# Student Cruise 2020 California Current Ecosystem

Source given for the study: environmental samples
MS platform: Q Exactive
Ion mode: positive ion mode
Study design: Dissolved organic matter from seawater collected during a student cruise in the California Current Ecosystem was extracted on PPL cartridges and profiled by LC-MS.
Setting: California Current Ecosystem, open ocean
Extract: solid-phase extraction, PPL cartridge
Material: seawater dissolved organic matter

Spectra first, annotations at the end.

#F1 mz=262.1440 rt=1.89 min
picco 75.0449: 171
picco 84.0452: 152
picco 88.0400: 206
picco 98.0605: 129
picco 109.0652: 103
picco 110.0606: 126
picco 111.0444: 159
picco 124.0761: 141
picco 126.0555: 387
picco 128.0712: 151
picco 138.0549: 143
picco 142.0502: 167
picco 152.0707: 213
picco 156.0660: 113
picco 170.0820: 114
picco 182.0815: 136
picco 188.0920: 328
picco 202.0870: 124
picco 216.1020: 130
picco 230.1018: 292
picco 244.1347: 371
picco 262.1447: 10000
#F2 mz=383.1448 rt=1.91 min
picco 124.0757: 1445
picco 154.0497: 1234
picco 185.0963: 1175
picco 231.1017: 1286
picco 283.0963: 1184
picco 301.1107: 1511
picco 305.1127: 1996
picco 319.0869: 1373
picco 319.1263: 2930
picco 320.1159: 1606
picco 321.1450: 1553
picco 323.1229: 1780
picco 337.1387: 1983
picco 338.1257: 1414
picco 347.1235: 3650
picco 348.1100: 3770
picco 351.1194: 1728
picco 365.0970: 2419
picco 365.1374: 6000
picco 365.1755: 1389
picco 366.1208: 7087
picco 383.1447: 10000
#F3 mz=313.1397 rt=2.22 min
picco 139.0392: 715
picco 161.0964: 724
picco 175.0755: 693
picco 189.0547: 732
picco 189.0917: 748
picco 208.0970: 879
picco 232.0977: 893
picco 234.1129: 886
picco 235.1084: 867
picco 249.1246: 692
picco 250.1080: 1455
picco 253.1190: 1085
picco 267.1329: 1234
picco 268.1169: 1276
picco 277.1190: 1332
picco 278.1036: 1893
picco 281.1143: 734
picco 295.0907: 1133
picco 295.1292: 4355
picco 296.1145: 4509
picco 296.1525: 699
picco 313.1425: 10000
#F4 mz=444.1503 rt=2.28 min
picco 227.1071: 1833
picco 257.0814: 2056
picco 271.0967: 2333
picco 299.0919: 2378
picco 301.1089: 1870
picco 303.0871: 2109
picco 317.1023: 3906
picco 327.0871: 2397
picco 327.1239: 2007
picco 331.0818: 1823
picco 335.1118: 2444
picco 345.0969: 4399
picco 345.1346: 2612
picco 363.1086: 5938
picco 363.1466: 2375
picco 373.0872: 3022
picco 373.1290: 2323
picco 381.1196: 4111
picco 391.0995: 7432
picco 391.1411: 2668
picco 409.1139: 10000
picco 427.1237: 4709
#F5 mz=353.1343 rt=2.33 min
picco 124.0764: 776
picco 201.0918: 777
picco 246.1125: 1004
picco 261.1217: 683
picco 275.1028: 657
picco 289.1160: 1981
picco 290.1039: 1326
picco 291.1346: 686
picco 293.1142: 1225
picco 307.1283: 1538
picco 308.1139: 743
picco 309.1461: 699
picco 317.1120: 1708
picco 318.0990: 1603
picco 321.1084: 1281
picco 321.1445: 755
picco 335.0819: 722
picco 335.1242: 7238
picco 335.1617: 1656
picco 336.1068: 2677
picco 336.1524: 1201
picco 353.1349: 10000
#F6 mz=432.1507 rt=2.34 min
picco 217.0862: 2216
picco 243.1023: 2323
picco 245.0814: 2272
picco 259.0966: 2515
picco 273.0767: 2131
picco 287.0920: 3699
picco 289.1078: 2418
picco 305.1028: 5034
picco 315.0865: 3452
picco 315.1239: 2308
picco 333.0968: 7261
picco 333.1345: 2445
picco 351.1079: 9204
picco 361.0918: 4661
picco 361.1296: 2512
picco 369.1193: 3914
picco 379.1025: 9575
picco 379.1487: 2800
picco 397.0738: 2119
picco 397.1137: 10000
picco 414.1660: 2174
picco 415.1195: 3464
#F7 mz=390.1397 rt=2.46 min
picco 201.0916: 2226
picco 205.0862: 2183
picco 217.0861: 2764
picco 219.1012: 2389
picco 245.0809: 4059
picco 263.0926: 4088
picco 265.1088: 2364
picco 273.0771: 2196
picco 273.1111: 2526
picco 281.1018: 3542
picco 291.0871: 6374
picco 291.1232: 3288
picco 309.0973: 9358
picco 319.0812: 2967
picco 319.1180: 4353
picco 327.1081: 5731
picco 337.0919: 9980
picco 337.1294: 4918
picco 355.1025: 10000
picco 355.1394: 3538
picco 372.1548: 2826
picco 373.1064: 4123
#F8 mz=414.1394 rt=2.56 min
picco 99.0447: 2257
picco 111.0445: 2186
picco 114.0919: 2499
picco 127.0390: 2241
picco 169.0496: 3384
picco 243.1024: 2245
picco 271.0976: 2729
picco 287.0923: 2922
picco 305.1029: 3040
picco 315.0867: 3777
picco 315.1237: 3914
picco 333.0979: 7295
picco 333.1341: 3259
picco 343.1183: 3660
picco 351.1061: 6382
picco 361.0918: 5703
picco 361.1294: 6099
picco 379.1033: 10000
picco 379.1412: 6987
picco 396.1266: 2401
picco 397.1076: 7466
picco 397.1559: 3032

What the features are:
F1 (262.1440): Ion formula C15H20NO3+; adduct and structure open.
Fragment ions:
262.1447 = C15H20NO3+ (precursor)
244.1347 = C15H18NO2+ (H2O lost)
216.1020 = C13H14NO2+ (C2H6O lost)
202.0870 = C12H12NO2+ (C3H8O lost)
182.0815 = C9H12NO3+ (C6H8 lost)
170.0820 = C8H12NO3+ (C7H8 lost)
156.0660 = C7H10NO3+
152.0707 = C8H10NO2+
142.0502 = C6H8NO3+
138.0549 = C7H8NO2+
128.0712 = C6H10NO2+
126.0555 = C6H8NO2+
124.0761 = C7H10NO+
111.0444 = C6H7O2+
110.0606 = C6H8NO+
109.0652 = C7H9O+
98.0605 = C5H8NO+
88.0400 = C3H6NO2+
84.0452 = C4H6NO+
75.0449 = C3H7O2+
F2 (383.1448): Best ion formula, uncertain: C17H23N2O8+.
Fragment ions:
383.1447 = C17H23N2O8+ (precursor)
366.1208 = C17H20NO8+ (NH3 lost)
365.1374 = C17H21N2O7+ (H2O lost)
351.1194 = C16H19N2O7+ (CH4O lost)
348.1100 = C17H18NO7+ (H2O + NH3 lost)
347.1235 = C17H19N2O6+ (2 H2O lost)
338.1257 = C16H20NO7+ (CH3NO lost)
321.1450 = C16H21N2O5+ (CH2O3 lost)
319.1263 = C13H21NO8+•
305.1127 = C12H19NO8+•
231.1017 = C14H15O3+
185.0963 = C13H13O+
154.0497 = C7H8NO3+
124.0757 = C7H10NO+
F3 (313.1397): Ion formula C14H21N2O6+; adduct and structure open.
Fragment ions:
313.1425 = C14H21N2O6+ (precursor)
296.1145 = C14H18NO6+ (NH3 lost)
295.1292 = C14H19N2O5+ (H2O lost)
281.1143 = C13H17N2O5+ (CH4O lost)
278.1036 = C14H16NO5+ (H2O + NH3 lost)
277.1190 = C14H17N2O4+ (2 H2O lost)
253.1190 = C12H17N2O4+ (C2H4O2 lost)
250.1080 = C13H16NO4+ (CH5NO2 lost)
249.1246 = C13H17N2O3+ (CH2O2 + H2O lost)
235.1084 = C12H15N2O3+ (C2H6O3 lost)
234.1129 = C13H16NO3+ (CH5NO3 lost)
232.0977 = C13H14NO3+ (CH7NO3 lost)
208.0970 = C11H14NO3+
189.0917 = C12H13O2+
189.0547 = C11H9O3+
175.0755 = C11H11O2+
161.0964 = C11H13O+
139.0392 = C7H7O3+
F4 (444.1503): C19H26NO11+; most likely C19H22O11 as [M+NH4]+. No structure assigned.
Fragment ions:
427.1237 = C19H23O11+ (NH3 lost)
409.1139 = C19H21O10+ (H2O + NH3 lost)
381.1196 = C18H21O9+ (CH5NO2 lost)
363.1086 = C18H19O8+ (CH7NO3 lost)
345.0969 = C18H17O7+ (CH9NO4 lost)
331.0818 = C17H15O7+
327.0871 = C18H15O6+
317.1023 = C17H17O6+
303.0871 = C16H15O6+
301.1089 = C17H17O5+
299.0919 = C17H15O5+
271.0967 = C16H15O4+
227.1071 = C15H15O2+
F5 (353.1343): Ion formula C16H21N2O7+; adduct and structure open.
Fragment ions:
353.1349 = C16H21N2O7+ (precursor)
335.1242 = C16H19N2O6+ (H2O lost)
321.1084 = C15H17N2O6+ (CH4O lost)
318.0990 = C16H16NO6+ (H2O + NH3 lost)
309.1461 = C15H21N2O5+ (CO2 lost)
308.1139 = C15H18NO6+ (CH3NO lost)
293.1142 = C14H17N2O5+ (C2H4O2 lost)
291.1346 = C15H19N2O4+ (CH2O3 lost)
290.1039 = C15H16NO5+ (CH5NO2 lost)
289.1160 = C12H19NO7+•
275.1028 = C14H15N2O4+ (C2H6O3 lost)
246.1125 = C14H16NO3+
201.0918 = C13H13O2+
124.0764 = C7H10NO+
F6 (432.1507): Ion formula C18H26NO11+; adduct and structure open.
Fragment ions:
397.1137 = C18H21O10+ (H2O + NH3 lost)
379.1487 = C15H25NO10+•
379.1025 = C18H19O9+ (2 H2O + NH3 lost)
369.1193 = C17H21O9+ (CH5NO2 lost)
361.0918 = C18H17O8+ (H9NO3 lost)
351.1079 = C17H19O8+ (CH7NO3 lost)
333.0968 = C17H17O7+ (CH9NO4 lost)
315.0865 = C17H15O6+
305.1028 = C16H17O6+
289.1078 = C16H17O5+
287.0920 = C16H15O5+
273.0767 = C15H13O5+
259.0966 = C15H15O4+
243.1023 = C15H15O3+
217.0862 = C13H13O3+
F7 (390.1397): C16H24NO10+; most likely C16H20O10 as [M+NH4]+. No structure assigned.
Fragment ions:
355.1025 = C16H19O9+ (H2O + NH3 lost)
337.0919 = C16H17O8+ (2 H2O + NH3 lost)
327.1081 = C15H19O8+ (CH5NO2 lost)
319.0812 = C16H15O7+ (H9NO3 lost)
309.0973 = C15H17O7+ (CH7NO3 lost)
291.0871 = C15H15O6+ (CH9NO4 lost)
281.1018 = C14H17O6+
273.0771 = C15H13O5+
265.1088 = C14H17O5+
263.0926 = C14H15O5+
245.0809 = C14H13O4+
217.0861 = C13H13O3+
205.0862 = C12H13O3+
201.0916 = C13H13O2+
F8 (414.1394): Ion formula C18H24NO10+; adduct and structure open.
Fragment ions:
379.1033 = C18H19O9+ (H2O + NH3 lost)
361.0918 = C18H17O8+ (2 H2O + NH3 lost)
333.0979 = C17H17O7+ (CH7NO3 lost)
315.0867 = C17H15O6+ (CH9NO4 lost)
305.1029 = C16H17O6+
287.0923 = C16H15O5+
271.0976 = C16H15O4+
243.1024 = C15H15O3+
169.0496 = C8H9O4+
127.0390 = C6H7O3+
111.0445 = C6H7O2+
99.0447 = C5H7O2+
